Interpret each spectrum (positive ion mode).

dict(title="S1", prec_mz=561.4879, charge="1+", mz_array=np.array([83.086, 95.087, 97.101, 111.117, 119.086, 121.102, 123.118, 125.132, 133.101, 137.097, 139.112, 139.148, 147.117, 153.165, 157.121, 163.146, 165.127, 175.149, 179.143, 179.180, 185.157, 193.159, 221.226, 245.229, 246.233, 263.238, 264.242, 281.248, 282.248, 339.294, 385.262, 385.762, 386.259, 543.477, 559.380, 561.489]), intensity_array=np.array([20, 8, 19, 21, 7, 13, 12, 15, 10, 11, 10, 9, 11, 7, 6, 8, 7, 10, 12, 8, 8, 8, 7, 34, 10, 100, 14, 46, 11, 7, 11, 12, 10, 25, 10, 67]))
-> The ion is C36H65O4+. Class: Fatty Acyls. tR 9.5 min.
Annotated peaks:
- m/z 561.489 C36H65O4+ (precursor)
- m/z 543.477 C36H63O3+ (loss of H2O)
- m/z 281.248 C18H33O2+
- m/z 263.238 C18H31O+
- m/z 221.226 C16H29+
- m/z 193.159 C13H21O+
- m/z 179.180 C13H23+
- m/z 179.143 C12H19O+
- m/z 175.149 C13H19+
- m/z 153.165 C11H21+
- m/z 147.117 C11H15+
- m/z 139.148 C10H19+
- m/z 139.112 C9H15O+
- m/z 137.097 C9H13O+
- m/z 133.101 C10H13+
- m/z 125.132 C9H17+
- m/z 123.118 C9H15+
- m/z 121.102 C9H13+
- m/z 119.086 C9H11+
- m/z 111.117 C8H15+
- m/z 97.101 C7H13+
- m/z 83.086 C6H11+

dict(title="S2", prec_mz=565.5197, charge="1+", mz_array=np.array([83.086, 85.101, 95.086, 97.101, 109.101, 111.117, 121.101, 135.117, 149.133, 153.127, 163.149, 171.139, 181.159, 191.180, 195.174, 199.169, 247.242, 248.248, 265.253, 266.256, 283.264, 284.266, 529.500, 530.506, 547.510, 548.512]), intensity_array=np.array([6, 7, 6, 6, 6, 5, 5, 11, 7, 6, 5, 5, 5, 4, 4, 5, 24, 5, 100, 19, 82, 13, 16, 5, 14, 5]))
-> The ion is C36H69O4+. tR 10.2 min.
Annotated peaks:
- m/z 547.510 C36H67O3+ (loss of H2O)
- m/z 529.500 C36H65O2+ (loss of 2 H2O)
- m/z 283.264 C18H35O2+
- m/z 265.253 C18H33O+
- m/z 247.242 C18H31+
- m/z 199.169 C12H23O2+
- m/z 195.174 C13H23O+
- m/z 191.180 C14H23+
- m/z 181.159 C12H21O+
- m/z 171.139 C10H19O2+
- m/z 153.127 C10H17O+
- m/z 149.133 C11H17+
- m/z 135.117 C10H15+
- m/z 121.101 C9H13+
- m/z 111.117 C8H15+
- m/z 109.101 C8H13+
- m/z 97.101 C7H13+
- m/z 95.086 C7H11+
- m/z 85.101 C6H13+
- m/z 83.086 C6H11+

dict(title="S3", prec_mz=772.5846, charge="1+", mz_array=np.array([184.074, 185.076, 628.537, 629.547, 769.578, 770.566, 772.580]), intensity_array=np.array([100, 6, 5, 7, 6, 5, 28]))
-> The ion is C43H83NO8P+. tR 11.1 min.
Annotated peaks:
- m/z 772.580 C43H83NO8P+ (precursor)
- m/z 184.074 C5H15NO4P+

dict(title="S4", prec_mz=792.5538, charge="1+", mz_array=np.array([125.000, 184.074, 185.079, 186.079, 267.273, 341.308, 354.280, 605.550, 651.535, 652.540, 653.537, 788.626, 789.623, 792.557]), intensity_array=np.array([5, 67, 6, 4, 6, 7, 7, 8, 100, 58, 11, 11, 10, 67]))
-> The ion is C45H79NO8P+. tR 10.9 min.
Annotated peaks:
- m/z 792.557 C45H79NO8P+ (precursor)
- m/z 651.535 C43H71O4+ (loss of C2H8NO4P)
- m/z 605.550 C39H73O4+ (loss of C6H6NO4P)
- m/z 354.280 C24H36NO+
- m/z 184.074 C5H15NO4P+
- m/z 125.000 C2H6O4P+

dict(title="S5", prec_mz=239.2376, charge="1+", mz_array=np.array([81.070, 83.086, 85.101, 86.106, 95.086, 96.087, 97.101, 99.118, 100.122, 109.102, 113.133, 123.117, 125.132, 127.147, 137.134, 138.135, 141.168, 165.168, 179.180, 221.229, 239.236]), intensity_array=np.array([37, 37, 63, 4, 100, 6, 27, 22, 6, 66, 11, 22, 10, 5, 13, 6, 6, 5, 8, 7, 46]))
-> The ion is C16H31O+. Possibly formed in the source. tR 10.0 min.
Annotated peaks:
- m/z 239.236 C16H31O+ (precursor)
- m/z 179.180 C13H23+ (loss of C3H8O)
- m/z 125.132 C9H17+ (loss of C7H14O)
- m/z 123.117 C9H15+ (loss of C7H16O)
- m/z 113.133 C8H17+ (loss of C8H14O)
- m/z 109.102 C8H13+ (loss of C8H18O)
- m/z 99.118 C7H15+ (loss of C9H16O)
- m/z 97.101 C7H13+ (loss of C9H18O)
- m/z 95.086 C7H11+ (loss of C9H20O)
- m/z 85.101 C6H13+ (loss of C10H18O)
- m/z 83.086 C6H11+ (loss of C10H20O)
- m/z 81.070 C6H9+ (loss of C10H22O)

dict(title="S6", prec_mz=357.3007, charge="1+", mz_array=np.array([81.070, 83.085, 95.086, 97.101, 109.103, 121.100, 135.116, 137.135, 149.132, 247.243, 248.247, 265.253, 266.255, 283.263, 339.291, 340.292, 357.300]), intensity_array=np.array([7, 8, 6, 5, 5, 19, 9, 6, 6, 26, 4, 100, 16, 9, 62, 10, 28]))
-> Lipid MG 18:1 (C21H40O4, [M+H]+), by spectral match. tR 9.4 min.
Annotated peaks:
- m/z 357.300 C21H41O4+ (precursor)
- m/z 339.291 C21H39O3+ (loss of H2O)
- m/z 283.263 C18H35O2+ (loss of C3H6O2)
- m/z 265.253 C18H33O+ (loss of C3H8O3)
- m/z 247.243 C18H31+ (loss of C3H10O4)
- m/z 149.132 C11H17+
- m/z 121.100 C9H13+
- m/z 97.101 C7H13+
- m/z 95.086 C7H11+
- m/z 83.085 C6H11+
- m/z 81.070 C6H9+

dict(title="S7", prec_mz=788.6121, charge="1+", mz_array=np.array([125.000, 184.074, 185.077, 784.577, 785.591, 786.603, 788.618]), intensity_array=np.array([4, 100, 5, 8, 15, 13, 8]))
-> Ion C44H87NO8P+, likely [M+H]+ of C44H86NO8P; structure open. Class: Glycerophospholipids. tR 10.7 min.
Annotated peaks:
- m/z 788.618 C44H87NO8P+ (precursor)
- m/z 184.074 C5H15NO4P+
- m/z 125.000 C2H6O4P+

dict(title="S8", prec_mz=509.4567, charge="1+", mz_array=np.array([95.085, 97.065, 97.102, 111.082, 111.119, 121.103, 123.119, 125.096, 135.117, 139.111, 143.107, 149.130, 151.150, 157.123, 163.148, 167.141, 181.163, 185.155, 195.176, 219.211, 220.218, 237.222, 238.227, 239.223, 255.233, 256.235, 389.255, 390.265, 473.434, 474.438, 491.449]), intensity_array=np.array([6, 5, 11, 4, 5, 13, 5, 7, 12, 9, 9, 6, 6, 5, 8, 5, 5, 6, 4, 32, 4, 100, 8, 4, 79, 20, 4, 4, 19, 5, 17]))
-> The ion is C32H61O4+. tR 9.2 min.
Annotated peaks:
- m/z 491.449 C32H59O3+ (loss of H2O)
- m/z 473.434 C32H57O2+ (loss of 2 H2O)
- m/z 255.233 C16H31O2+
- m/z 237.222 C16H29O+
- m/z 219.211 C16H27+
- m/z 163.148 C12H19+
- m/z 157.123 C9H17O2+
- m/z 143.107 C8H15O2+
- m/z 135.117 C10H15+
- m/z 125.096 C8H13O+
- m/z 97.102 C7H13+
- m/z 97.065 C6H9O+
- m/z 95.085 C7H11+

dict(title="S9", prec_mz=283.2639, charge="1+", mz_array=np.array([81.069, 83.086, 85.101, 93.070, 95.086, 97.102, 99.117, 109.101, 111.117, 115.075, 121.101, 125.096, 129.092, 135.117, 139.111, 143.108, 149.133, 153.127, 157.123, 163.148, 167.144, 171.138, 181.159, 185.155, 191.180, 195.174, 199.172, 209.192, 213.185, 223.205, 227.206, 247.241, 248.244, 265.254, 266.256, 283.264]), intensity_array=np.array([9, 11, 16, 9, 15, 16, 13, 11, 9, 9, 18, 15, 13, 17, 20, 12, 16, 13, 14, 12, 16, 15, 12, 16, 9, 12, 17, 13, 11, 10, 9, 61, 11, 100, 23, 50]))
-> The ion is C18H35O2+. tR 10.2 min.
Annotated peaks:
- m/z 283.264 C18H35O2+ (precursor)
- m/z 265.254 C18H33O+ (loss of H2O)
- m/z 247.241 C18H31+ (loss of 2 H2O)
- m/z 213.185 C13H25O2+ (loss of C5H10)
- m/z 195.174 C13H23O+ (loss of C5H12O)
- m/z 181.159 C12H21O+ (loss of C6H14O)
- m/z 171.138 C10H19O2+ (loss of C8H16)
- m/z 167.144 C11H19O+ (loss of C7H16O)
- m/z 157.123 C9H17O2+ (loss of C9H18)
- m/z 153.127 C10H17O+ (loss of C8H18O)
- m/z 149.133 C11H17+ (loss of C7H18O2)
- m/z 139.111 C9H15O+ (loss of C9H20O)
- m/z 135.117 C10H15+ (loss of C8H20O2)
- m/z 129.092 C7H13O2+ (loss of C11H22)
- m/z 125.096 C8H13O+ (loss of C10H22O)
- m/z 121.101 C9H13+ (loss of C9H22O2)
- m/z 115.075 C6H11O2+ (loss of C12H24)
- m/z 111.117 C8H15+ (loss of C10H20O2)
- m/z 109.101 C8H13+ (loss of C10H22O2)
- m/z 99.117 C7H15+ (loss of C11H20O2)
- m/z 97.102 C7H13+ (loss of C11H22O2)
- m/z 95.086 C7H11+ (loss of C11H24O2)
- m/z 93.070 C7H9+ (loss of C11H26O2)
- m/z 85.101 C6H13+ (loss of C12H22O2)
- m/z 83.086 C6H11+
- m/z 81.069 C6H9+

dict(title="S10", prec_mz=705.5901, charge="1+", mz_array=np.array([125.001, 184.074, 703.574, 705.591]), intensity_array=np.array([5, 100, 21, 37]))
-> Fragments are those of a sphingomyelin. Mass fits SM 34:0;O2, C39H81N2O6P, as [M+H]+. tR 10.6 min.
Annotated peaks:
- m/z 705.591 C39H82N2O6P+ (precursor)
- m/z 184.074 C5H15NO4P+
- m/z 125.001 C2H6O4P+

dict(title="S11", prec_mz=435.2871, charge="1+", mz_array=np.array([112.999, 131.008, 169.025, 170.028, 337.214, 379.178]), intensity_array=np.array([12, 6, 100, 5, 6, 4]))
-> The ion is C22H44O6P+. Another ion of the same compound would help confirm this. tR 9.7 min.
Annotated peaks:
- m/z 337.214 C16H34O5P+ (loss of C6H10O)
- m/z 169.025 C4H10O5P+

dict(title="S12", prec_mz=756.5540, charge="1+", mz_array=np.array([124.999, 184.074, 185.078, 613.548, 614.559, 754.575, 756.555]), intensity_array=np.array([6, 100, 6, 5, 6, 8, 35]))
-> Level 3: PC 34:3 | C42H78NO8P | [M+H]+. tR 10.4 min.
Annotated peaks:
- m/z 756.555 C42H79NO8P+ (precursor)
- m/z 184.074 C5H15NO4P+
- m/z 124.999 C2H6O4P+

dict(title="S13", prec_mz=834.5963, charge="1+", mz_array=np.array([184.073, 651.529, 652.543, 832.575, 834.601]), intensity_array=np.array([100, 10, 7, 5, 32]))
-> [M+H]+ of PC 40:6, C48H84NO8P. tR 10.6 min.
Annotated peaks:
- m/z 834.601 C48H85NO8P+ (precursor)
- m/z 184.073 C5H15NO4P+

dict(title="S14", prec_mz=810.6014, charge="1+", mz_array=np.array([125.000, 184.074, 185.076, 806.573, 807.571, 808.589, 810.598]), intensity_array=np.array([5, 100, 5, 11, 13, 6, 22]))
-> Ion C46H85NO8P+, likely [M+H]+ of C46H84NO8P; structure open. Class: Glycerophospholipids. tR 10.6 min.
Annotated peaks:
- m/z 810.598 C46H85NO8P+ (precursor)
- m/z 184.074 C5H15NO4P+
- m/z 125.000 C2H6O4P+

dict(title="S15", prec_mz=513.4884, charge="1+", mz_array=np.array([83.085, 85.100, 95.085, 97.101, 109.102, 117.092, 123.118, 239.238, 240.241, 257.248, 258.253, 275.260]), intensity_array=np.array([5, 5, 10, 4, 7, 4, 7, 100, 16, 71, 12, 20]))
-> The ion is C32H65O4+. Class: Fatty Acyls. tR 10.0 min.
Annotated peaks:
- m/z 257.248 C16H33O2+
- m/z 239.238 C16H31O+
- m/z 123.118 C9H15+
- m/z 117.092 C6H13O2+
- m/z 109.102 C8H13+
- m/z 97.101 C7H13+
- m/z 95.085 C7H11+
- m/z 85.100 C6H13+
- m/z 83.085 C6H11+

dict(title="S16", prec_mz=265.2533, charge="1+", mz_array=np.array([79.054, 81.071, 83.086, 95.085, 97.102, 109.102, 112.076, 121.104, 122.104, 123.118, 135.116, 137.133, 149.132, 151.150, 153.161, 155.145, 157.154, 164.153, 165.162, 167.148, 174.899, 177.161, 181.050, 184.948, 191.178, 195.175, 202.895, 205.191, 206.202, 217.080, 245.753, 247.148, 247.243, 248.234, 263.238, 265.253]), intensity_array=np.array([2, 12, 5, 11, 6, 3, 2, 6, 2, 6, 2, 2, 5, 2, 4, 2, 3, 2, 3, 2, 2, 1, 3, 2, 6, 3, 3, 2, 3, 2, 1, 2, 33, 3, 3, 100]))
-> The ion is C18H33O+. tR 10.2 min.
Annotated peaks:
- m/z 265.253 C18H33O+ (precursor)
- m/z 247.243 C18H31+ (loss of H2O)
- m/z 195.175 C13H23O+ (loss of C5H10)
- m/z 137.133 C10H17+ (loss of C8H16O)
- m/z 109.102 C8H13+ (loss of C10H20O)
- m/z 97.102 C7H13+ (loss of C11H20O)
- m/z 95.085 C7H11+ (loss of C11H22O)
- m/z 83.086 C6H11+ (loss of C12H22O)
- m/z 81.071 C6H9+ (loss of C12H24O)
- m/z 79.054 C6H7+ (loss of C12H26O)

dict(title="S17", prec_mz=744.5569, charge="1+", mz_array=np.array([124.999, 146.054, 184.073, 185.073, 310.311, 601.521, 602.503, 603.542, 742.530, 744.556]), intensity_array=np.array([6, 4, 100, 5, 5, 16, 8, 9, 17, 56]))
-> The ion is C41H79NO8P+. tR 11.1 min.
Annotated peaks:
- m/z 744.556 C41H79NO8P+ (precursor)
- m/z 601.521 C39H69O4+ (loss of C2H10NO4P)
- m/z 310.311 C20H40NO+
- m/z 184.073 C5H15NO4P+
- m/z 124.999 C2H6O4P+

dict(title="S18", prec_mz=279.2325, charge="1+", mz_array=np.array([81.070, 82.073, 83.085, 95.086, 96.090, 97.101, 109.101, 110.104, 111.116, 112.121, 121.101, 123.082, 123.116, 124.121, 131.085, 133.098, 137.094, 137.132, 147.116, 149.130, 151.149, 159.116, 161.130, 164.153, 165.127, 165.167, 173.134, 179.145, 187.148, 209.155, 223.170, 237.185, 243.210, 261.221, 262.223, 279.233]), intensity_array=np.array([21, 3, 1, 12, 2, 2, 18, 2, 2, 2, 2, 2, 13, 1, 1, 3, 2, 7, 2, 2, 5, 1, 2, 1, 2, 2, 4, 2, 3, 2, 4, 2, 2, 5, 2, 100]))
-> The ion is C18H31O2+. tR 8.9 min.
Annotated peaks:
- m/z 279.233 C18H31O2+ (precursor)
- m/z 261.221 C18H29O+ (loss of H2O)
- m/z 243.210 C18H27+ (loss of 2 H2O)
- m/z 237.185 C15H25O2+ (loss of C3H6)
- m/z 223.170 C14H23O2+ (loss of C4H8)
- m/z 165.127 C11H17O+ (loss of C7H14O)
- m/z 151.149 C11H19+ (loss of C7H12O2)
- m/z 147.116 C11H15+ (loss of C7H16O2)
- m/z 137.132 C10H17+ (loss of C8H14O2)
- m/z 131.085 C10H11+ (loss of C8H20O2)
- m/z 123.116 C9H15+ (loss of C9H16O2)
- m/z 121.101 C9H13+ (loss of C9H18O2)
- m/z 109.101 C8H13+ (loss of C10H18O2)
- m/z 97.101 C7H13+ (loss of C11H18O2)
- m/z 95.086 C7H11+ (loss of C11H20O2)
- m/z 81.070 C6H9+ (loss of C12H22O2)

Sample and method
Organism or sample type: Mus musculus
Acquired on: Bruker impact HD (Q-TOF)
Preparation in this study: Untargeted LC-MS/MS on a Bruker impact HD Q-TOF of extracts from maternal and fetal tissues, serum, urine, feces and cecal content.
Sample metadata: time: embryonic day 17.5; material: maternal small intestine
Project: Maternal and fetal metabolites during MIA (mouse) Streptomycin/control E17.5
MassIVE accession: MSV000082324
